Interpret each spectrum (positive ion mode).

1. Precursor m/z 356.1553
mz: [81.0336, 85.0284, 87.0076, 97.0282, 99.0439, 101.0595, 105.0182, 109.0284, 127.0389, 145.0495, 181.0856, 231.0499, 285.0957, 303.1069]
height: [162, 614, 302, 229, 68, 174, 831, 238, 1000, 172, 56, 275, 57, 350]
assignment: ["C5H5O+", "C4H5O2+", "C3H3O3+", "C5H5O2+", "C5H7O2+", "C5H9O2+", "C3H5O4+", "C6H5O2+", "C6H7O3+", "C6H9O4+", "C10H13O3+", null, "C13H17O7+ (loss of H9NO3)", "C13H19O8+ (loss of 2 H2O + NH3)"]
Interpretation: C13H26NO10+; most likely C13H22O10 as [M+NH4]+. No structure assigned. Estimated probability 1.00. Observed at 72 s.

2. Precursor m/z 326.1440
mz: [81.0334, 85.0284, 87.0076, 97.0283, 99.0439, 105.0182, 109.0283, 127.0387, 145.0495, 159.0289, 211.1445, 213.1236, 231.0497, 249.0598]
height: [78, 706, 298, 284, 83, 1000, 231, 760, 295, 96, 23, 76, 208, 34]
assignment: ["C5H5O+", "C4H5O2+", "C3H3O3+", "C5H5O2+", "C5H7O2+", "C3H5O4+", "C6H5O2+", "C6H7O3+", "C6H9O4+", "C6H7O5+", null, null, "C9H11O7+ (loss of C3H13NO2)", null]
Interpretation: C12H24NO9+; most likely C12H20O9 as [M+NH4]+. No structure assigned. Likely class: Organooxygen compounds. Estimated probability 0.99. Observed at 81 s.
Ranked candidates for C12H20O9 [M+NH4]+: CC(C)OC1OC(COC(=O)CC(=O)O)C(O)C(O)C1O (in silico) 0.15; CCCOC1OC(COC(=O)CC(=O)O)C(O)C(O)C1O (in silico) 0.07; other 0.78

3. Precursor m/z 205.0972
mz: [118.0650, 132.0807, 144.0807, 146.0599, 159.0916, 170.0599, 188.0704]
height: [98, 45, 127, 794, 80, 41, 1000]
assignment: ["C8H8N+ (loss of C3H5NO2)", "C9H10N+ (loss of C2H3NO2)", "C10H10N+ (loss of CH3NO2)", "C9H8NO+ (loss of C2H5NO)", "C10H11N2+ (loss of CH2O2)", "C11H8NO+ (loss of H2O + NH3)", "C11H10NO2+ (loss of NH3)"]
Interpretation: [M+H]+ of Tryptophan (C11H12N2O2); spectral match. NC(Cc1c[nH]c2ccccc12)C(=O)O Ambiguous: O=C(O)CNCc1c[nH]c2ccccc12 fits too. Belongs to Organoheterocyclic compounds / Indoles and derivatives. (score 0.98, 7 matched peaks). Observed at 73 s.

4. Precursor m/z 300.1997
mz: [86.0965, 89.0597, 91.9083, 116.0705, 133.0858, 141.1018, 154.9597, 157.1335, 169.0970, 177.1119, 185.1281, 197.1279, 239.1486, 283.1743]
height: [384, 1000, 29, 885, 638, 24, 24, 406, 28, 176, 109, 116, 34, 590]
assignment: [null, "C4H9O2+", null, null, "C6H13O3+", null, null, null, null, null, null, null, null, "C12H27O7+ (loss of NH3)"]
Interpretation: Composition C12H30NO7+; not identified further. Estimated probability 1.00. Observed at 100 s.

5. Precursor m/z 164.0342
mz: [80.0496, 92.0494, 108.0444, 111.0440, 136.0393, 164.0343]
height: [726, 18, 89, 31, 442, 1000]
assignment: ["C5H6N+ (loss of C3O3)", null, "C6H6NO+ (loss of C2O2)", null, "C7H6NO2+ (loss of CO)", "precursor"]
Interpretation: Composition C8H6NO3+; not identified further. Estimated probability 1.00. Observed at 108 s.

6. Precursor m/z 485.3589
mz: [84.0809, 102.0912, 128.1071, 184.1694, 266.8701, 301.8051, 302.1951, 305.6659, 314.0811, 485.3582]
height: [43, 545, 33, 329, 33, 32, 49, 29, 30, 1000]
assignment: ["C5H10N+", "C5H12NO+", "C7H14NO+", "C11H22NO+", null, null, "C15H28NO5+", null, null, "precursor"]
Interpretation: C26H49N2O6+; most likely C26H48N2O6 as [M+H]+. No structure assigned. Estimated probability 0.96. Observed at 86 s.
Ranked candidates for C26H48N2O6 [M+H]+: CC1(C)CC(OC(=O)CCC(=O)OC2CC(C)(C)N(CCO)C(C)(C)C2)CC(C)(C)N1CCO 0.49; CCON1C(C)(C)CC(OC(=O)CCC(=O)OC2CC(C)(C)N(OCC)C(C)(C)C2)CC1(C)C 0.05; other 0.46

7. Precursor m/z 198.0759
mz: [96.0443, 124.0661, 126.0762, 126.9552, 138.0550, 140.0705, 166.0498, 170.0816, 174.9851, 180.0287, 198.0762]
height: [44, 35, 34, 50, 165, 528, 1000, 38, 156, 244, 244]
assignment: ["C5H6NO+", null, null, null, "C7H8NO2+ (loss of C2H4O2)", "C7H10NO2+ (loss of C2H2O2)", "C8H8NO3+ (loss of CH4O)", null, null, null, "precursor"]
Interpretation: Composition C9H12NO4+; not identified further. Estimated probability 0.93. Observed at 74 s.
Ranked candidates for C9H11NO4 [M+H]+: COC(=O)C=C1OC(=O)N2CCCC12 0.27; methyl 2-amino-4-hydroxy-5-methoxybenzoate, COC(=O)c1cc(OC)c(O)cc1N 0.06; other 0.67

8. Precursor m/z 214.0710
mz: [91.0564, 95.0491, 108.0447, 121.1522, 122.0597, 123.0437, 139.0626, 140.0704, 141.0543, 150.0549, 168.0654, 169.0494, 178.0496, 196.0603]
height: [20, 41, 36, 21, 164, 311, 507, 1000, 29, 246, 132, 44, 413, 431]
assignment: [null, "C6H7O+", null, null, "C7H8NO+ (loss of C2H4O4)", "C7H7O2+ (loss of C2H5NO3)", "C7H9NO2+•", "C7H10NO2+ (loss of C2H2O3)", null, "C8H8NO2+ (loss of CH2O2 + H2O)", "C8H10NO3+ (loss of CH2O2)", "C8H9O4+ (loss of CH3NO)", "C9H8NO3+ (loss of 2 H2O)", "C9H10NO4+ (loss of H2O)"]
Interpretation: C9H12NO5+; most likely C9H11NO5 as [M+H]+. No structure assigned. Estimated probability 1.00. Observed at 87 s.

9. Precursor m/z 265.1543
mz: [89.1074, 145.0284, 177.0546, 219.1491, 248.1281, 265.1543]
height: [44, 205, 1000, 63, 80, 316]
assignment: ["C4H13N2+ from *NCCCCN", "C9H5O2+", "C10H9O3+ feruloyl acylium", "C13H19N2O+ (loss of CH2O2)", "C14H18NO3+ (loss of NH3)", "precursor"]
Interpretation: C14H20N2O3, seen as [M+H]+; assigned to Feruloylputrescine, COc1cc(C=CC(=O)NCCCCN)ccc1O. Likely class: Cinnamic acids and derivatives. Estimated probability 0.99. Observed at 105 s.
Ranked candidates for C14H20N2O3 [M+H]+: Feruloylputrescine, COc1cc(C=CC(=O)NCCCCN)ccc1O 0.99; other 0.01

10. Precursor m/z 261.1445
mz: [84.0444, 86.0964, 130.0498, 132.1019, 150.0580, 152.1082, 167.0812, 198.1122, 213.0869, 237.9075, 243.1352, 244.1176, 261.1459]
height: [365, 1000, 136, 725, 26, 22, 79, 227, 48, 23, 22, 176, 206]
assignment: ["C4H6NO+", "C5H12N+", "C5H8NO3+", "C6H14NO2+", null, null, null, "C10H16NO3+ (loss of CH5NO2)", null, null, null, "C11H18NO5+ (loss of NH3)", "precursor"]
Interpretation: [M+H]+ of gamma-Glutamylleucine (C11H20N2O5); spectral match. CC(C)CC(N=C(O)CCC(N)C(=O)O)C(=O)O A positional isomer or stereoisomer could give the same spectrum. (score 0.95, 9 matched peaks). Observed at 78 s.

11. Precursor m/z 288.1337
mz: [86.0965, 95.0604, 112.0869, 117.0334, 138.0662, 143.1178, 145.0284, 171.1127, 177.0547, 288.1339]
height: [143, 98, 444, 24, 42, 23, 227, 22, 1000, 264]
assignment: ["C5H12N+", "C5H7N2+", "C5H10N3+", null, "C6H8N3O+", null, "C9H5O2+", null, "C10H9O3+", "precursor"]
Interpretation: Composition C15H18N3O3+; not identified further. Estimated probability 0.99. Observed at 110 s.

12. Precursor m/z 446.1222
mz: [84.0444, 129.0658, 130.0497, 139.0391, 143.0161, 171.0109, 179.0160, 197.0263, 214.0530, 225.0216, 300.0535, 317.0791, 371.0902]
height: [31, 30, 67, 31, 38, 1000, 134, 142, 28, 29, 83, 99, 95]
assignment: [null, null, "C5H8NO3+", null, null, "C7H7O3S+", "C9H7O2S+", "C9H9O3S+", null, null, "C12H14NO6S+", "C12H17N2O6S+", "C15H19N2O7S+ (loss of C2H5NO2)"]
Interpretation: C17H24N3O9S+; most likely C17H23N3O9S as [M+H]+. No structure assigned. Estimated probability 1.00. Observed at 97 s.
Ranked candidates for C17H23N3O9S [M+H]+: COc1cc(O)cc(SCC(NC(=O)CCC(N)C(=O)O)C(=O)NCC(=O)O)c1O 0.07; Cc1c(O)cc(O)c(O)c1SCC(NC(=O)CCC(N)C(=O)O)C(=O)NCC(=O)O (in silico) 0.04; Cc1cc(O)c(O)c(O)c1SCC(NC(=O)CCC(N)C(=O)O)C(=O)NCC(=O)O (in silico) 0.04; Cc1c(SCC(NC(=O)CCC(N)C(=O)O)C(=O)NCC(=O)O)cc(O)c(O)c1O (in silico) 0.03; other 0.82

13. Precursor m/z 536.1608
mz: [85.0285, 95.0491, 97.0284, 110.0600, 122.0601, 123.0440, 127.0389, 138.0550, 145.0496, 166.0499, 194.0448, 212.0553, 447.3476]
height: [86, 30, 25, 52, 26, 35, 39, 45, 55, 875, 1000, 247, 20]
assignment: ["C4H5O2+", null, null, "C6H8NO+", null, null, null, "C7H8NO2+", "C6H9O4+", "C8H8NO3+", "C9H8NO4+", "C9H10NO5+", null]
Interpretation: Composition C21H30NO15+; not identified further. Likely class: Benzoxazines. Estimated probability 1.00. Observed at 113 s.

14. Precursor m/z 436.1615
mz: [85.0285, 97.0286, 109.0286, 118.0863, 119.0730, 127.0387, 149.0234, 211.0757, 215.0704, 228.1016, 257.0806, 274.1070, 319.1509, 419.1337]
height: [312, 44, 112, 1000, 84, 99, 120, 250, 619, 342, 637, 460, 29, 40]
assignment: ["C4H5O2+", "C5H5O2+", "C6H5O2+", "C5H12NO2+", null, "C6H7O3+", "C8H5O3+", "C14H11O2+", "C13H11O3+", "C14H14NO2+", "C15H13O4+", "C15H16NO4+", null, null]
Interpretation: C21H26NO9+; most likely C21H25NO9 as [M+H]+. No structure assigned. Estimated probability 0.98. Observed at 107 s.
Ranked candidates for C21H25NO9 [M+H]+: NC(Cc1ccc(Oc2ccc(OC3OC(CO)C(O)C(O)C3O)cc2)cc1)C(=O)O (in silico) 0.15; other 0.85

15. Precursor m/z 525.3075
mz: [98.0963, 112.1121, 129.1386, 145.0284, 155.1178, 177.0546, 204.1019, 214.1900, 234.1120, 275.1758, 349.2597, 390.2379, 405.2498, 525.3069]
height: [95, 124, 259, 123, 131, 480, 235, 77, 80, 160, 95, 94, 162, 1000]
assignment: ["C6H12N+", "C7H14N+", "C7H17N2+", "C9H5O2+", "C8H15N2O+", "C10H9O3+", "C12H14NO2+", null, "C13H16NO3+", "C16H23N2O2+", "C19H33N4O2+", "C21H32N3O4+", "C21H33N4O4+", "precursor"]
Interpretation: C29H41N4O5+; most likely C29H40N4O5 as [M+H]+. No structure assigned. Estimated probability 0.99. Observed at 111 s.
Ranked candidates for C29H40N4O5 [M+H]+: COc1cc(C=CC(=O)N(CCCNCCCCNCCCN)C(=O)C=Cc2ccc(O)cc2)ccc1O 0.16; COc1cc(C=CC(=O)N2CCCCNCCCNC(c3ccc(O)cc3)CC(=O)NCCC2)ccc1O (in silico) 0.09; other 0.75

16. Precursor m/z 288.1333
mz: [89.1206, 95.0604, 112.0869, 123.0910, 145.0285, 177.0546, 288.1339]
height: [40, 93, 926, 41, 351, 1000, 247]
assignment: [null, "C5H7N2+", "C5H10N3+", "C7H11N2+", "C9H5O2+", "C10H9O3+", "precursor"]
Interpretation: Composition C15H18N3O3+; not identified further. Estimated probability 0.99. Observed at 85 s.

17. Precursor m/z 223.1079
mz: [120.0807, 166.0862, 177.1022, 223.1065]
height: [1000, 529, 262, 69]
assignment: ["C8H10N+", "C9H12NO2+ (loss of C2H3NO)", "C10H13N2O+ (loss of CH2O2)", "precursor"]
Interpretation: [M+H]+ of C11H14N2O3: Glycyl-phenylalanine, NCC(=O)NC(Cc1ccccc1)C(=O)O, or an isomer much like it. Likely class: Carboxylic acids and derivatives. Estimated probability 0.93. Observed at 64 s.
Ranked candidates for C11H14N2O3 [M+H]+: Glycyl-phenylalanine, NCC(=O)NC(Cc1ccccc1)C(=O)O 0.93; other 0.07

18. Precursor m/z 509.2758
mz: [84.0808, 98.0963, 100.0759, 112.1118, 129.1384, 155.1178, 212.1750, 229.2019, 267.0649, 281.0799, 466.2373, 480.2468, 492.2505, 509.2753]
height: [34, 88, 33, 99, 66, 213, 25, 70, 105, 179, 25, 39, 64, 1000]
assignment: ["C5H10N+", "C6H12N+", "C5H10NO+", "C7H14N+", "C7H17N2+", "C8H15N2O+", "C11H22N3O+", "C11H25N4O+", "C16H11O4+", "C17H13O4+", null, "C27H34N3O5+ (loss of CH3N)", "C28H34N3O5+ (loss of NH3)", "precursor"]
Interpretation: C28H37N4O5+; most likely C28H36N4O5 as [M+H]+. No structure assigned. Estimated probability 0.97. Observed at 109 s.

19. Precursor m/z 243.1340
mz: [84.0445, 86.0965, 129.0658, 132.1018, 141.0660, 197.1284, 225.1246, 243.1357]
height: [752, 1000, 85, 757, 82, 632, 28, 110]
assignment: ["C4H6NO+", "C5H12N+", "C5H9N2O2+", "C6H14NO2+", "C6H9N2O2+", "C10H17N2O2+ (loss of CH2O2)", null, "precursor"]
Interpretation: Composition C11H19N2O4+; not identified further. Estimated probability 1.00. Observed at 45 s.

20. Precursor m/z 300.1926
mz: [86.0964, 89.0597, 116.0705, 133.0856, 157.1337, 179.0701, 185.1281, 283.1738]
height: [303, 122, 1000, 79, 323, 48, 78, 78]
assignment: ["C5H12N+", null, "C5H10NO2+", null, "C8H17N2O+", null, "C9H17N2O2+", null]
Interpretation: C14H26N3O4+; most likely C14H25N3O4 as [M+H]+. No structure assigned. Estimated probability 0.98. Observed at 102 s.
Ranked candidates for C14H25N3O4 [M+H]+: Ala-Ile-Pro, CCC(C)C(NC(=O)C(C)N)C(=O)N1CCCC1C(=O)O 0.11; Ala-Leu-Pro, CC(C)CC(NC(=O)C(C)N)C(=O)N1CCCC1C(=O)O 0.09; other 0.80

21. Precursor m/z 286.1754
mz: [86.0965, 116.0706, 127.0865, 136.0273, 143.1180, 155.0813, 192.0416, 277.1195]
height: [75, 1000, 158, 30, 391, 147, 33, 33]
assignment: ["C5H12N+", "C5H10NO2+", "C6H11N2O+", null, "C7H15N2O+", "C7H11N2O2+", null, null]
Interpretation: C13H24N3O4+; most likely C13H23N3O4 as [M+H]+. No structure assigned. Estimated probability 0.93. Observed at 97 s.
Ranked candidates for C13H23N3O4 [M+H]+: Ala-Val-Pro, CC(N)C(=O)NC(C(=O)N1CCCC1C(=O)O)C(C)C 0.51; Val-Ala-Pro, CC(NC(=O)C(N)C(C)C)C(=O)N1CCCC1C(=O)O 0.04; CC(C)CC(N)C(=O)NCC(=O)N1CCCC1C(=O)O 0.04; other 0.41

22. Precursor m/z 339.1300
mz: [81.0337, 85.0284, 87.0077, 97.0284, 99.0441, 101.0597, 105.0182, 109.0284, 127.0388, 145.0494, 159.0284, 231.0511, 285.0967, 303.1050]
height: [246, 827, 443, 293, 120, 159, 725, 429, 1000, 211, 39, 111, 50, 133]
assignment: ["C5H5O+", "C4H5O2+", "C3H3O3+", "C5H5O2+", "C5H7O2+", "C5H9O2+", "C3H5O4+", "C6H5O2+", "C6H7O3+", "C6H9O4+", null, null, "C13H17O7+ (loss of 3 H2O)", null]
Interpretation: C13H23O10+; most likely C13H22O10 as [M+H]+. No structure assigned. Estimated probability 0.99. Observed at 49 s.

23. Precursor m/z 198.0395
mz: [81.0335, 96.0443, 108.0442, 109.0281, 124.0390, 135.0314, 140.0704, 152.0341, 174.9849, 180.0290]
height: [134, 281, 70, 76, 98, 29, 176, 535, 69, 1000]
assignment: ["C5H5O+", "C5H6NO+", "C6H6NO+ (loss of C2H2O4)", "C6H5O2+ (loss of C2H3NO3)", "C6H6NO2+ (loss of C2H2O3)", null, null, "C7H6NO3+ (loss of CH2O2)", null, "C8H6NO4+ (loss of H2O)"]
Interpretation: C8H8NO5+; most likely C8H7NO5 as [M+H]+. No structure assigned. Estimated probability 0.93. Observed at 60 s.
Ranked candidates for C8H7NO5 [M+H]+: TRIBOA, O=C1C(O)Oc2cc(O)ccc2N1O 0.20; other 0.80

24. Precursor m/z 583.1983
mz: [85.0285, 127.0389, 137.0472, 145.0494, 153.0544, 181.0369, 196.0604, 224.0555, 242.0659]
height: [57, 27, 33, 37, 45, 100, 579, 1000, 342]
assignment: ["C4H5O2+", null, null, null, "C8H9O3+", "C8H7NO4+•", "C9H10NO4+", "C10H10NO5+", "C10H12NO6+"]
Interpretation: C22H35N2O16+; most likely C22H31NO16 as [M+NH4]+. No structure assigned. Estimated probability 0.99. Observed at 112 s.

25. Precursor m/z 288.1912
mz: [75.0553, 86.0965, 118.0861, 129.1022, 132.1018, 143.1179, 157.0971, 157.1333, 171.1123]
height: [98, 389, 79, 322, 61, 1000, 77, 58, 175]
assignment: ["C2H7N2O+", "C5H12N+", "C5H12NO2+", "C6H13N2O+", "C6H14NO2+", "C7H15N2O+", "C7H13N2O2+", "C8H17N2O+", "C8H15N2O2+"]
Interpretation: C13H26N3O4+; most likely C13H25N3O4 as [M+H]+. No structure assigned. Estimated probability 0.98. Observed at 105 s.
Ranked candidates for C13H25N3O4 [M+H]+: Gly-Ile-Val, CCC(C)C(NC(=O)CN)C(=O)NC(C(=O)O)C(C)C 0.23; Gly-Leu-Val, CC(C)CC(NC(=O)CN)C(=O)NC(C(=O)O)C(C)C 0.07; other 0.70

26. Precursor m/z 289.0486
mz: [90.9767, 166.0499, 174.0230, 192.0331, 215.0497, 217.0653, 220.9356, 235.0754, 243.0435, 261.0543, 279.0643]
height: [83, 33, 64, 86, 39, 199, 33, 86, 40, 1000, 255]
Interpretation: No confident match or formula. Observed at 74 s.

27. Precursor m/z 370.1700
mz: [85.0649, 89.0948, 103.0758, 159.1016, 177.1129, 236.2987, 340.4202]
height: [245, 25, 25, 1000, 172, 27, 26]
assignment: ["C5H9O+", null, null, "C8H15O3+", "C8H17O4+", null, null]
Interpretation: C14H28NO10+; most likely C14H24O10 as [M+NH4]+. No structure assigned. Estimated probability 0.97. Observed at 107 s.

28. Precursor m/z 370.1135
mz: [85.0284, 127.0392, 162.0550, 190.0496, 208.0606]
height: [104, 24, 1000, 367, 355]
assignment: ["C4H5O2+", null, "C9H8NO2+", "C10H8NO3+", "C10H10NO4+"]
Interpretation: Composition C16H20NO9+; not identified further. Estimated probability 1.00. Observed at 95 s.

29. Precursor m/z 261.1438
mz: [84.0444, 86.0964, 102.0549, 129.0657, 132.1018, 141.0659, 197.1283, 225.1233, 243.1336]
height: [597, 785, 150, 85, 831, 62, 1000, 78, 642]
assignment: ["C4H6NO+", "C5H12N+", "C4H8NO2+", "C5H9N2O2+", "C6H14NO2+", "C6H9N2O2+", "C10H17N2O2+ (loss of CH2O2 + H2O)", "C11H17N2O3+ (loss of 2 H2O)", "C11H19N2O4+ (loss of H2O)"]
Interpretation: C11H21N2O5+; most likely C11H20N2O5 as [M+H]+. No structure assigned. Estimated probability 0.98. Observed at 45 s.
Ranked candidates for C11H20N2O5 [M+H]+: Glu-Leu, CC(C)CC(NC(=O)C(N)CCC(=O)O)C(=O)O 0.50; glutamylisoleucine, CCC(C)C(NC(=O)C(N)CCC(=O)O)C(=O)O 0.04; other 0.46

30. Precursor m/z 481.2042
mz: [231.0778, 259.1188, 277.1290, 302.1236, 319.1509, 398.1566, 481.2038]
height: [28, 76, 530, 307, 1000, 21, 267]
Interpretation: Unassigned. Observed at 86 s.

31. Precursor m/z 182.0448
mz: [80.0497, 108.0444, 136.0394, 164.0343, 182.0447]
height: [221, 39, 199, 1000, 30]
assignment: ["C5H6N+", null, "C7H6NO2+ (loss of CH2O2)", "C8H6NO3+ (loss of H2O)", "precursor"]
Interpretation: C8H8NO4+; most likely C8H7NO4 as [M+H]+. No structure assigned. Estimated probability 1.00. Observed at 109 s.
Ranked candidates for C8H7NO4 [M+H]+: 4-aminophthalic acid, Nc1ccc(C(=O)O)c(C(=O)O)c1 0.15; DIBOA, O=C1C(O)Oc2ccccc2N1O 0.14; other 0.71

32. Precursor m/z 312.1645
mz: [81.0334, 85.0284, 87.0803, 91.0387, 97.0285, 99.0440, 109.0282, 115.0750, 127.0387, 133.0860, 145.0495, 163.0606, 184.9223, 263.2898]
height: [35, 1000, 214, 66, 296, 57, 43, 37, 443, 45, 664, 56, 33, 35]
assignment: [null, "C4H5O2+", "C5H11O+", "C3H7O3+", "C5H5O2+", "C5H7O2+", "C6H5O2+", null, "C6H7O3+", "C6H13O3+", "C6H9O4+", "C6H11O5+", null, null]
Interpretation: C12H26NO8+; most likely C12H22O8 as [M+NH4]+. No structure assigned. Estimated probability 1.00. Observed at 98 s.

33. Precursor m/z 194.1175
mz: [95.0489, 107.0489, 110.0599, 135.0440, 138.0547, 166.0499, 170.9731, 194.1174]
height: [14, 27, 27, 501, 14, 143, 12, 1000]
assignment: [null, "C7H7O+ (loss of C4H9NO)", "C6H8NO+ (loss of C5H8O)", "C8H7O2+ (loss of C3H9N)", null, null, null, "precursor"]
Interpretation: Composition C11H16NO2+; not identified further. Estimated probability 0.99. Observed at 59 s.

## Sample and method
Organism: Zea mays, Bacillus subtilis
MS platform: Q-Exactive
Study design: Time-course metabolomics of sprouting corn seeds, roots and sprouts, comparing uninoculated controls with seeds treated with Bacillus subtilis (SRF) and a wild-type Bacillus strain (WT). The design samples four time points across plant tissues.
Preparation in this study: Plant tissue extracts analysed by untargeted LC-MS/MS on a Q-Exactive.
Sample metadata: time: time point T3; material: root
Project: Corn Time Laps II
